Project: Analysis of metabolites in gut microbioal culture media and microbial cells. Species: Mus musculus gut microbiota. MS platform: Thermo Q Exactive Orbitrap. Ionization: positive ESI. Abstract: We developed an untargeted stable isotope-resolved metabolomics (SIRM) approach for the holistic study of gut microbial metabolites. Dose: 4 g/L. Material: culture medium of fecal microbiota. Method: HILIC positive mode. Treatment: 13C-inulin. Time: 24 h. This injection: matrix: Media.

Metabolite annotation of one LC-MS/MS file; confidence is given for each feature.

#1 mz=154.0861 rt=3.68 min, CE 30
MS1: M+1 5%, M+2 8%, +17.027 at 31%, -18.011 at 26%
70.0658 15 C4H8N+
84.0813 65 C5H10N+
95.0607 11
95.0859 5 C7H11+
109.1014 12
110.0966 7 C7H12N+
111.0805 5 C7H11O+
114.0646 9
126.0913 100 C7H12NO+
127.0866 11
127.0945 8
127.1229 18
132.0750 11
136.0755 9 C8H10NO+
137.0707 17
152.0704 53
152.1066 7
154.0860 70 C8H12NO2+ (precursor)
What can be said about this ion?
Ion formula C8H12NO2+; adduct and structure open.

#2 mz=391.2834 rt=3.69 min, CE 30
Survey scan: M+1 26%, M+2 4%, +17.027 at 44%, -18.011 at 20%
145.1010 30 C11H13+
147.1166 9 C11H15+
149.1323 14 C11H17+
159.1166 8 C12H15+
161.1322 8 C12H17+
199.1478 8 C15H19+
201.1634 8 C15H21+
215.1791 15 C16H23+
245.1532 8 C16H21O2+
309.2570 100 C23H33+
310.2603 26
319.2413 10 C24H31+
327.2675 18 C23H35O+
337.2517 26 C24H33O+
338.2551 8
355.2623 65 C24H35O2+
356.2657 20
373.2729 12 C24H37O3+
What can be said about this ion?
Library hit: 12-Ketolithocholic acid; C24H38O4; [M+H]+; C(C)(CCC(=O)O)C1CCC2C3CCC4CC(O)CCC4(C)C3CC(=O)C12C. A positional isomer or stereoisomer could give the same spectrum.

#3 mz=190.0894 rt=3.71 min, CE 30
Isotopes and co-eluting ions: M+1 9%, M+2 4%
58.9958 12 C2H3S+
59.0410 5
69.0706 19 C5H9+
72.0815 27 C4H10N+
76.0222 5 C2H6NS+
86.0969 100 C5H12N+
86.9904 8 C3H3OS+
87.1003 6
101.0423 56 C5H9S+
105.0007 9 C3H5O2S+
118.0864 16 C5H12NO2+
132.1019 26 C6H14NO2+
144.0840 14 C7H14NS+
144.1292 12
145.1326 6
173.0629 48 C8H13O2S+
174.1487 6
190.0893 33 C8H16NO2S+ (precursor)
What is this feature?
C8H16NO2S+; most likely C8H15NO2S as [M+H]+. No structure assigned.
Possible structures for C8H15NO2S [M+H]+ (probability): 2-(2-methylpropyl)-1,3-thiazolidine-4-carboxylic acid, CC(C)CC1NC(C(=O)O)CS1: 25%; 2-butyl-1,3-thiazolidine-4-carboxylic acid, CCCCC1NC(C(=O)O)CS1: 8%; none of these: 67%

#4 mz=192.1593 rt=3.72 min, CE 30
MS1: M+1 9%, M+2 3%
59.0500 2
69.0706 2
72.0815 9 C4H10N+
75.0632 2
86.0969 14 C5H12N+
98.0968 8 C6H12N+
101.0423 4
103.0380 2
116.1071 5 C6H14NO+
118.0864 6 C5H12NO2+
132.1019 3 C6H14NO2+
145.1324 2
156.1382 13 C9H18NO+
164.1067 2
173.0629 3
174.1487 59 C9H20NO2+
175.1521 5
192.1592 100 C9H22NO3+ (precursor)
What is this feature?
C9H22NO3+; most likely C9H21NO3 as [M+H]+. No structure assigned.
Possible structures for C9H21NO3 [M+H]+ (probability): Triisopropanolamine, CC(O)CN(CC(C)O)CC(C)O: 12%; none of these: 88%

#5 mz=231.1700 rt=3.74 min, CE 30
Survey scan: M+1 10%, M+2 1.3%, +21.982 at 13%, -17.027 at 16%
70.0659 2
72.0815 21 C4H10N+
86.0969 100 C5H12N+
87.1003 5
118.0863 3
132.1018 2
149.1072 3
176.0010 5
181.0969 13
182.1004 3
184.0425 5
185.1647 2
203.1177 3
231.1697 3 C11H23N2O3+ (precursor)
Which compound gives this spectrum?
Ion formula C11H23N2O3+; adduct and structure open.

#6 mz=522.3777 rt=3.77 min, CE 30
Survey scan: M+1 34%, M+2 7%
86.0969 46 C5H12N+
87.1002 2
132.1018 100 C6H14NO2+
133.1051 9
309.2570 2
355.2622 3
What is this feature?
Best ion formula, uncertain: C30H52NO6+.
Possible structures for C30H51NO6 [M+H]+ (probability): CCC(C)C(NC1CCC2(C)C(C1)CC(O)C1C2CC(O)C2(C)C(C(C)CCC(=O)O)CCC12)C(=O)O: 10%; CC(C)CC(NC1CCC2(C)C(C1)CC(O)C1C2CC(O)C2(C)C(C(C)CCC(=O)O)CCC12)C(=O)O: 4%; CC(C)CC(NC(=O)CCC(C)C1CCC2C3C(O)C(O)C4CC(O)CCC4(C)C3CCC12C)C(=O)O (in silico): 3%; none of these: 83%

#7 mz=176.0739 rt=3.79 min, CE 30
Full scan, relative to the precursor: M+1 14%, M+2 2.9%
58.9958 9 C2H3S+
72.0815 94 C4H10N+
73.0848 7
76.0222 10 C2H6NS+
86.9904 18 C3H3OS+
87.0268 77 C4H7S+
105.0007 18 C3H5O2S+
113.0421 11 C6H9S+
128.1075 7 C7H14NO+
130.0686 33 C6H12NS+
145.0646 31
158.0816 9
158.1538 8
159.0472 100 C7H11O2S+
159.0939 16
160.0507 11
174.1486 15
176.0737 44 C7H14NO2S+ (precursor)
Identity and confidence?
C7H14NO2S+; most likely C7H13NO2S as [M+H]+. No structure assigned. Likely class: Carboxylic acids and derivatives.

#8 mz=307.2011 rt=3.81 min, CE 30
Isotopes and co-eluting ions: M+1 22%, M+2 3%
83.0860 2
122.0964 18 C8H12N+
123.0998 2
126.0913 8 C7H12NO+
160.0789 2
164.1068 7 C10H14NO+
180.1016 15 C10H14NO2+
181.1049 4
182.1172 100 C10H16NO2+
183.1206 14
247.1799 19 C15H23N2O+
248.1834 4
307.2007 2 C17H27N2O3+ (precursor)
Annotation?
Best ion formula, uncertain: C17H27N2O3+.

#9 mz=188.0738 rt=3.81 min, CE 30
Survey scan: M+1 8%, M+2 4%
57.0707 2
58.9958 5 C2H3S+
72.0814 4 C4H10N+
84.0813 49 C5H10N+
85.0846 3
86.0064 2 C3H4NS+
86.0969 9 C5H12N+
86.9904 14 C3H3OS+
100.0219 2 C4H6NS+
105.0007 22 C3H5O2S+
118.0863 2 C5H12NO2+
123.0792 2
132.1018 3
142.0683 40 C7H12NS+
142.1223 2
143.0718 3
170.0633 1
188.0737 100 C8H14NO2S+ (precursor)
Best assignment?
Ion formula C8H14NO2S+; adduct and structure open.

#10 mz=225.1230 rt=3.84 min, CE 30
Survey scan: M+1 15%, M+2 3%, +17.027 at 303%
70.0659 21 C4H8N+
84.0449 41 C4H6NO+
86.0969 100 C5H12N+
87.1003 5
110.0715 4
113.0711 3
120.0389 3
120.0809 3
129.0658 11 C5H9N2O2+
141.0657 6 C6H9N2O2+
181.0969 23 C9H13N2O2+
195.1126 6 C10H15N2O2+
197.1282 39 C10H17N2O2+
198.1317 5
209.0918 65 C10H13N2O3+
223.1063 25
223.1170 5
225.1229 13 C11H17N2O3+ (precursor)
Which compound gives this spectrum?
Ion formula C11H17N2O3+; adduct and structure open.

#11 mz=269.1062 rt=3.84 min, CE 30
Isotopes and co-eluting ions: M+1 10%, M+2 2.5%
62.0519 4
104.0531 6 C4H10NS+
110.0715 32 C5H8N3+
117.0370 3 C5H9OS+
138.0660 3 C6H8N3O+
148.0700 3
148.0867 11 C8H10N3+
161.1051 3
165.0769 3 C7H9N4O+
166.0609 21 C7H8N3O2+
192.0508 3
193.1082 22 C9H13N4O+
196.0900 15 C9H14N3S+
221.1029 44 C10H13N4O2+
222.1068 5
241.1113 14 C10H17N4OS+
252.0796 11 C11H14N3O2S+
269.1061 100 C11H17N4O2S+ (precursor)
Best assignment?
C11H17N4O2S+; most likely C11H16N4O2S as [M+H]+. No structure assigned.

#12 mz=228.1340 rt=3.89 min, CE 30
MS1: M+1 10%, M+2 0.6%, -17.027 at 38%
70.0658 12 C4H8N+
72.0815 2
84.0449 2
85.0401 3
86.0969 25 C5H12N+
113.0347 3
113.1074 2
116.0707 35 C5H10NO2+
141.1021 45 C7H13N2O+
142.1054 4
169.0969 32 C8H13N2O2+
170.1004 3
181.0968 3
183.1126 7 C9H15N2O2+
209.0917 5
211.1074 100 C10H15N2O3+
212.1110 11
Which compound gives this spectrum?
C10H18N3O3+; most likely C10H17N3O3 as [M+H]+. No structure assigned.
Possible structures for C10H17N3O3 [M+H]+ (probability): Cordycedipeptide A, CCC(C)C1NC(=O)C(CC(N)=O)NC1=O: 39%; CC(C)CC1NC(=O)C(CC(N)=O)NC1=O: 20%; none of these: 41%

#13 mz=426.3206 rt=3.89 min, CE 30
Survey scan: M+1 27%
70.0658 12
72.0815 7
116.0708 6
135.0665 10
147.1167 7 C11H15+
159.1167 15 C12H15+
161.1323 9 C12H17+
173.1325 6 C13H17+
183.1490 8
207.1377 6 C13H19O2+
211.1431 14
319.2416 8
337.2519 25 C24H33O+
338.2552 7
355.2625 100 C24H35O2+
356.2658 29
373.2729 19 C24H37O3+
374.2761 6
Which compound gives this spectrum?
Ion formula C24H44NO5+; adduct and structure open.

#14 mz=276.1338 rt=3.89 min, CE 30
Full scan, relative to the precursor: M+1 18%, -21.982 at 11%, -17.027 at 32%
70.0659 13 C4H8N+
72.0815 6 C4H10N+
84.0449 17 C4H6NO+
86.0970 8 C5H12N+
114.0826 5
120.0809 100 C8H10N+
121.0842 9
123.0792 10
130.0651 6 C9H8N+
173.1282 14
178.0861 5 C10H12NO2+
186.0912 10 C12H12NO+
211.1429 15
231.1125 92 C13H15N2O2+
232.1161 13
258.1516 5
259.1073 50 C14H15N2O3+
260.1109 8
Which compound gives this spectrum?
Best ion formula, uncertain: C14H18N3O3+. Likely class: Carboxylic acids and derivatives.

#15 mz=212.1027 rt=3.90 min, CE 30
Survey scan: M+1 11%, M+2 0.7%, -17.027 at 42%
70.0658 2
125.0710 17 C6H9N2O+
141.1021 9 C7H13N2O+
153.0657 18 C7H9N2O2+
166.0973 3
169.0970 2
195.0763 100 C9H11N2O3+
196.0798 11
197.0917 3
212.1028 13 C9H14N3O3+ (precursor)
What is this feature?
C9H14N3O3+; most likely C9H13N3O3 as [M+H]+. No structure assigned.
Possible structures for C9H13N3O3 [M+H]+ (probability): NC(=O)CC1NC(=O)C2CCCN2C1=O (in silico): 15%; none of these: 85%

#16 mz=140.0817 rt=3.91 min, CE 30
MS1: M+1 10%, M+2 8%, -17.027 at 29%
70.0658 4 C4H8N+
72.0815 1
81.0453 44 C4H5N2+
82.0487 2
84.0813 2
85.0402 2 C3H5N2O+
91.1137 5
95.0497 1
95.0607 3 C5H7N2+
112.0759 4
113.1075 2
122.0601 7
122.0714 33 C6H8N3+
123.0553 32 C6H7N2O+
123.0917 5
138.0912 8
138.1105 5
140.0817 100 C6H10N3O+ (precursor)
Annotation?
C6H10N3O+; most likely C6H9N3O as [M+H]+. No structure assigned.
Possible structures for C6H9N3O [M+H]+ (probability): histidinal, NC(C=O)Cc1c[nH]cn1: 6%; 4-Amino-5-hydroxymethyl-2-methylpyrimidine, Cc1ncc(CO)c(=N)[nH]1: 4%; none of these: 90%

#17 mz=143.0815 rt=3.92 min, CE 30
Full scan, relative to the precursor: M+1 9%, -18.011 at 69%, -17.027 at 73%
70.0658 2 C4H8N+
72.0815 23 C4H10N+
78.9677 3
81.0453 2 C4H5N2+
83.0519 3
84.0449 3 C4H6NO+
84.0813 2 C5H10N+
97.0765 4 C5H9N2+
98.0604 10 C5H8NO+
98.0968 3
115.0868 3 C5H11N2O+
123.0553 16
124.0588 2
125.0814 2
126.0847 2
141.0656 4
141.1021 2
143.0814 100 C6H11N2O2+ (precursor)
Annotation?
Ion formula C6H11N2O2+; adduct and structure open.

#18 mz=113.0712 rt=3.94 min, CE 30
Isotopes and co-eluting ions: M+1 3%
68.0502 6 C4H6N+
70.0658 6 C4H8N+
72.0815 5
95.0608 100 C5H7N2+
96.0641 6
111.0555 2
113.0711 91 C5H9N2O+ (precursor)
Identity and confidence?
C5H9N2O+; most likely C5H8N2O as [M+H]+. No structure assigned. Likely class: Azoles.
Possible structures for C5H8N2O [M+H]+ (probability): OCCc1c[nH]cn1: 25%; none of these: 75%

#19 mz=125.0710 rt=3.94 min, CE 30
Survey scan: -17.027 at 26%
70.0658 88 C4H8N+
71.0692 3
80.0501 4 C5H6N+
81.0453 7 C4H5N2+
82.0657 6 C5H8N+
84.0449 16 C4H6NO+
84.0813 26
92.0169 6
96.0448 4
97.0764 7 C5H9N2+
98.0604 7 C5H8NO+
107.0606 16 C6H7N2+
108.0446 100 C6H6NO+
123.0548 12
123.0792 12
123.0918 3
123.1031 6
125.0710 74 C6H9N2O+ (precursor)
Annotation?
Ion formula C6H9N2O+; adduct and structure open. May be an in-source fragment. Possibly an in-source product of 15.

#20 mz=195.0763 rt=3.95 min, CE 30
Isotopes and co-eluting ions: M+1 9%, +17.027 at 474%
70.0658 2
88.0672 2
125.0710 100 C6H9N2O+
126.0743 7
146.0712 3
153.0657 38 C7H9N2O2+
154.0690 3
179.1176 3
195.0762 59 C9H11N2O3+ (precursor)
Which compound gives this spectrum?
Ion formula C9H11N2O3+; adduct and structure open.
